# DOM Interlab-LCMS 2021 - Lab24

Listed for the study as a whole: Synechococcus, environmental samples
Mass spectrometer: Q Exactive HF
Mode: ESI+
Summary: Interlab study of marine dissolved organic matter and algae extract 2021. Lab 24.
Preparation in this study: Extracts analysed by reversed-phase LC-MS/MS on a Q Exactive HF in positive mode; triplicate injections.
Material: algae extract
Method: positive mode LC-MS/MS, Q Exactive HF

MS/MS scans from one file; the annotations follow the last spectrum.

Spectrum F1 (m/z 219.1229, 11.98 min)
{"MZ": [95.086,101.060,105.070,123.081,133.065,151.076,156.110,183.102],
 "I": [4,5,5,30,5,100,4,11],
 "label": ["C7H11+ (loss of C3H8O5)","C5H9O2+ (loss of C5H10O3)","C8H9+ (loss of C2H10O5)","C8H11O+ (loss of C2H8O4)","C9H9O+ (loss of CH10O4)","C9H11O2+ (loss of CH8O3)","","C10H15O3+ (loss of 2 H2O)"]}
Spectrum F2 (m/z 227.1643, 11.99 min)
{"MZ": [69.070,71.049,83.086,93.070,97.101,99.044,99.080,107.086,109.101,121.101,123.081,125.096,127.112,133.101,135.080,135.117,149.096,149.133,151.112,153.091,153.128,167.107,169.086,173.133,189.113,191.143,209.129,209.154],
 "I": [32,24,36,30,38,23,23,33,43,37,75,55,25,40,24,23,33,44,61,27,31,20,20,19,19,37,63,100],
 "label": ["C5H9+ (loss of C8H14O3)","C4H7O+ (loss of C9H16O2)","C6H11+ (loss of C7H12O3)","C7H9+ (loss of C6H14O3)","C7H13+ (loss of C6H10O3)","C5H7O2+ (loss of C8H16O)","C6H11O+ (loss of C7H12O2)","C8H11+ (loss of C5H12O3)","C8H13+ (loss of C5H10O3)","","C8H11O+ (loss of C5H12O2)","C8H13O+ (loss of C5H10O2)","C8H15O+ (loss of C5H8O2)","C10H13+ (loss of C3H10O3)","","C10H15+ (loss of C3H8O3)","C10H13O+ (loss of C3H10O2)","C11H17+ (loss of C2H6O3)","C10H15O+ (loss of C3H8O2)","C9H13O2+ (loss of C4H10O)","C10H17O+ (loss of C3H6O2)","C10H15O2+ (loss of C3H8O)","C9H13O3+ (loss of C4H10)","C13H17+ (loss of 3 H2O)","","C13H19O+ (loss of 2 H2O)","","C13H21O2+ (loss of H2O)"]}
Spectrum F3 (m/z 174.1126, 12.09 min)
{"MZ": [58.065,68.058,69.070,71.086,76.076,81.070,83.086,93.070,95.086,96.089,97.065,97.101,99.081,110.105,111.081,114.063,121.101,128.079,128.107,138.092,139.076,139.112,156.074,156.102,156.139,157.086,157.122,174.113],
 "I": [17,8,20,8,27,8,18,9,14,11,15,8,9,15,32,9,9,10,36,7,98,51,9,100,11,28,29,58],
 "label": ["","","C5H9+ (loss of C3H7NO3)","C5H11+ (loss of C3H5NO3)","","C6H9+ (loss of C2H7NO3)","C6H11+ (loss of C2H5NO3)","C7H9+ (loss of CH7NO3)","C7H11+ (loss of CH5NO3)","","C6H9O+ (loss of C2H7NO2)","C7H13+ (loss of CH3NO3)","C6H11O+ (loss of C2H5NO2)","","C7H11O+ (loss of CH5NO2)","","","","","","C8H11O2+ (loss of H2O + NH3)","","","C8H14NO2+ (loss of H2O)","","C8H13O3+ (loss of NH3)","","C8H16NO3+ (precursor)"]}
Spectrum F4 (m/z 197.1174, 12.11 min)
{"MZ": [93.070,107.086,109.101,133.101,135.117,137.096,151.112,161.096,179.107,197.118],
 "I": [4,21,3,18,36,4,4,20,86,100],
 "label": ["C7H9+ (loss of C4H8O3)","C8H11+ (loss of C3H6O3)","C8H13+ (loss of C3H4O3)","C10H13+ (loss of CH2O2 + H2O)","C10H15+ (loss of CH2O3)","C9H13O+ (loss of C2H4O2)","C10H15O+ (loss of CH2O2)","C11H13O+ (loss of 2 H2O)","C11H15O2+ (loss of H2O)","C11H17O3+ (precursor)"]}
Spectrum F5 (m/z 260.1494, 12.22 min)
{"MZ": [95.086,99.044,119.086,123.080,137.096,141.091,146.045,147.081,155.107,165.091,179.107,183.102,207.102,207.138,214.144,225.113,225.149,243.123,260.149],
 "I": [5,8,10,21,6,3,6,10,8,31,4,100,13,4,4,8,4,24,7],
 "label": ["C7H11+ (loss of C5H11NO5)","C5H7O2+ (loss of C7H15NO3)","C9H11+ (loss of C3H11NO5)","C8H11O+ (loss of C4H11NO4)","C9H13O+ (loss of C3H9NO4)","","","C10H11O+ (loss of C2H11NO4)","C9H15O2+ (loss of C3H7NO3)","C10H13O2+ (loss of C2H9NO3)","C11H15O2+ (loss of CH7NO3)","C10H15O3+ (loss of C2H7NO2)","C12H15O3+ (loss of 2 H2O + NH3)","","","C12H17O4+ (loss of H2O + NH3)","","C12H19O5+ (loss of NH3)","C12H22NO5+ (precursor)"]}
Spectrum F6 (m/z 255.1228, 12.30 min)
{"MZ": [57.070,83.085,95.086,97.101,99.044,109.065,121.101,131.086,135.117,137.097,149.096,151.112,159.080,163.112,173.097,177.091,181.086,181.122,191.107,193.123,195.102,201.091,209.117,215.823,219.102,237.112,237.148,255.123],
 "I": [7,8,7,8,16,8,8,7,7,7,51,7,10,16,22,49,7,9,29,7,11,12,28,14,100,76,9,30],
 "label": ["C4H9+ (loss of C9H10O5)","C6H11+ (loss of C7H8O5)","C7H11+ (loss of C6H8O5)","C7H13+ (loss of C6H6O5)","C5H7O2+ (loss of C8H12O3)","C7H9O+ (loss of C6H10O4)","","C10H11+ (loss of C3H8O5)","C10H15+ (loss of C3H4O5)","C9H13O+ (loss of C4H6O4)","C10H13O+ (loss of C3H6O4)","C10H15O+ (loss of C3H4O4)","C11H11O+ (loss of C2H8O4)","C11H15O+ (loss of C2H4O4)","C12H13O+ (loss of CH6O4)","C11H13O2+ (loss of C2H6O3)","C10H13O3+ (loss of C3H6O2)","C11H17O2+ (loss of C2H2O3)","C12H15O2+ (loss of CH2O2 + H2O)","C12H17O2+ (loss of CH2O3)","C11H15O3+ (loss of C2H4O2)","C13H13O2+ (loss of 3 H2O)","C12H17O3+ (loss of CH2O2)","","C13H15O3+ (loss of 2 H2O)","C13H17O4+ (loss of H2O)","","C13H19O5+ (precursor)"]}
Spectrum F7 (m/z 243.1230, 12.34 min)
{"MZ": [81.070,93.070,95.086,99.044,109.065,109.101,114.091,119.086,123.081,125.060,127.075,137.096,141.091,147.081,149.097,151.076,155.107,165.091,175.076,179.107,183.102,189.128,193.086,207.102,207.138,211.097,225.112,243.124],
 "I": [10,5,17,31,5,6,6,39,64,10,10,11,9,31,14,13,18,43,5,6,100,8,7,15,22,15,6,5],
 "label": ["C6H9+ (loss of C6H10O5)","C7H9+ (loss of C5H10O5)","C7H11+ (loss of C5H8O5)","C5H7O2+ (loss of C7H12O3)","C7H9O+ (loss of C5H10O4)","C8H13+ (loss of C4H6O5)","","C9H11+ (loss of C3H8O5)","C8H11O+ (loss of C4H8O4)","C7H9O2+ (loss of C5H10O3)","C7H11O2+ (loss of C5H8O3)","C9H13O+ (loss of C3H6O4)","C8H13O2+ (loss of C4H6O3)","C10H11O+ (loss of C2H8O4)","C10H13O+ (loss of C2H6O4)","C9H11O2+ (loss of C3H8O3)","C9H15O2+ (loss of C3H4O3)","C10H13O2+ (loss of C2H6O3)","C11H11O2+ (loss of CH8O3)","C11H15O2+ (loss of CH2O2 + H2O)","C10H15O3+ (loss of C2H4O2)","","C11H13O3+ (loss of CH6O2)","C12H15O3+ (loss of 2 H2O)","","C11H15O4+ (loss of CH4O)","C12H17O4+ (loss of H2O)","C12H19O5+ (precursor)"]}
Spectrum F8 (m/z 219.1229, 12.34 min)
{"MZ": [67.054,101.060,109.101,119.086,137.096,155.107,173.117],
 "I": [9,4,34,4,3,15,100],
 "label": ["C5H7+ (loss of C5H12O5)","C5H9O2+ (loss of C5H10O3)","C8H13+ (loss of C2H6O5)","","","C9H15O2+ (loss of CH2O2 + H2O)","C9H17O3+ (loss of CH2O2)"]}
Spectrum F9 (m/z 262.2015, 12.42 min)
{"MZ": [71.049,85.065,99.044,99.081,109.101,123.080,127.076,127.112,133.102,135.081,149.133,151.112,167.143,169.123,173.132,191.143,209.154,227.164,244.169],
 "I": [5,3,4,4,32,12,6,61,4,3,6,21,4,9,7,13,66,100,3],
 "label": ["C4H7O+ (loss of C9H21NO3)","","","C6H11O+ (loss of C7H17NO3)","C8H13+ (loss of C5H15NO4)","C8H11O+ (loss of C5H17NO3)","C7H11O2+ (loss of C6H17NO2)","C8H15O+ (loss of C5H13NO3)","","","C11H17+ (loss of C2H11NO4)","C10H15O+ (loss of C3H13NO3)","C11H19O+ (loss of C2H9NO3)","C10H17O2+ (loss of C3H11NO2)","C13H17+ (loss of H11NO4)","C13H19O+ (loss of H9NO3)","C13H21O2+ (loss of 2 H2O + NH3)","C13H23O3+ (loss of H2O + NH3)",""]}
Spectrum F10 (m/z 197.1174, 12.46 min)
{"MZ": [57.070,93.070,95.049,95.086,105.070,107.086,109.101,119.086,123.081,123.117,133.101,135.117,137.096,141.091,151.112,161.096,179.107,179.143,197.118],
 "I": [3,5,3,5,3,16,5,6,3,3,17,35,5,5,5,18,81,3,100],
 "label": ["","C7H9+ (loss of C4H8O3)","C6H7O+ (loss of C5H10O2)","C7H11+ (loss of C4H6O3)","C8H9+ (loss of C3H8O3)","C8H11+ (loss of C3H6O3)","C8H13+ (loss of C3H4O3)","C9H11+ (loss of C2H6O3)","C8H11O+ (loss of C3H6O2)","C9H15+ (loss of C2H2O3)","C10H13+ (loss of CH2O2 + H2O)","C10H15+ (loss of CH2O3)","C9H13O+ (loss of C2H4O2)","","C10H15O+ (loss of CH2O2)","C11H13O+ (loss of 2 H2O)","C11H15O2+ (loss of H2O)","","C11H17O3+ (precursor)"]}
Spectrum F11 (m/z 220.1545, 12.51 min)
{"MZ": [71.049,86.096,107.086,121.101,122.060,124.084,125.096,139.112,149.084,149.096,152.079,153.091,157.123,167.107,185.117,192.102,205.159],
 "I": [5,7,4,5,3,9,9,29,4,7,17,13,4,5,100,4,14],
 "label": ["C4H7O+ (loss of C6H15NO3)","","C8H11+ (loss of C2H11NO4)","","","","C8H13O+ (loss of C2H9NO3)","C9H15O+ (loss of CH7NO3)","","C10H13O+ (loss of H9NO3)","","C9H13O2+ (loss of CH9NO2)","","C10H15O2+ (loss of 2 H2O + NH3)","C10H17O3+ (loss of H2O + NH3)","",""]}
Spectrum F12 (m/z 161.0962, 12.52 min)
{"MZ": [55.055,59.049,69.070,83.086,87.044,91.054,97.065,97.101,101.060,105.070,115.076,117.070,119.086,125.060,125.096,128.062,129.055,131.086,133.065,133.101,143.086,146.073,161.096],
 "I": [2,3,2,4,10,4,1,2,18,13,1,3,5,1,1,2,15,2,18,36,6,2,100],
 "label": ["C4H7+ (loss of C7H6O)","C3H7O+ (loss of C8H6)","C5H9+ (loss of C6H4O)","","","C7H7+ (loss of C4H6O)","","","","C8H9+ (loss of C3H4O)","","C9H9+ (loss of C2H4O)","C9H11+ (loss of C2H2O)","","","","","C10H11+ (loss of CH2O)","C9H9O+ (loss of C2H4)","C10H13+ (loss of CO)","C11H11+ (loss of H2O)","","C11H13O+ (precursor)"]}

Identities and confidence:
F1 (219.1229): Likely formula C10H18O5 ([M+H]+, ion C10H19O5+). Likely class: Hydroxy acids and derivatives.
F2 (227.1643): Likely formula C13H22O3 ([M+H]+, ion C13H23O3+).
F3 (174.1126): The ion is C8H16NO3+.
F4 (197.1174): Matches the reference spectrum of Loliolide. Formula C11H16O3, ion [M+H]+, structure CC1(C)CC(O)CC2(C)OC(=O)C=C12. Compound class: Organoheterocyclic compounds / Benzofurans.
F5 (260.1494): The ion is C12H22NO5+.
F6 (255.1228): Likely formula C13H18O5 ([M+H]+, ion C13H19O5+).
F7 (243.1230): Likely formula C12H18O5 ([M+H]+, ion C12H19O5+).
F8 (219.1229): Likely formula C10H18O5 ([M+H]+, ion C10H19O5+).
Candidates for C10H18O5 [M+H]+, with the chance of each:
  2-Hydroxydecanedioic acid, O=C(O)CCCCCCCC(O)C(=O)O 44%
  other 56%
F9 (262.2015): Likely formula C13H24O4 ([M+NH4]+, ion C13H28NO4+).
Candidates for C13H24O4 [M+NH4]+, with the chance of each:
  CC(=O)CCC(O)C1(C)CCC(C(C)(C)O)O1 11%
  other 89%
F10 (197.1174): Putatively Loliolide (C11H16O3, [M+H]+): CC1(C)CC(O)CC2(C)OC(=O)C=C12. Belongs to Benzofurans.
F11 (220.1545): Likely formula C10H18O4 ([M+NH4]+, ion C10H22NO4+).
F12 (161.0962): The ion is C11H13O+. Possibly formed in the source.
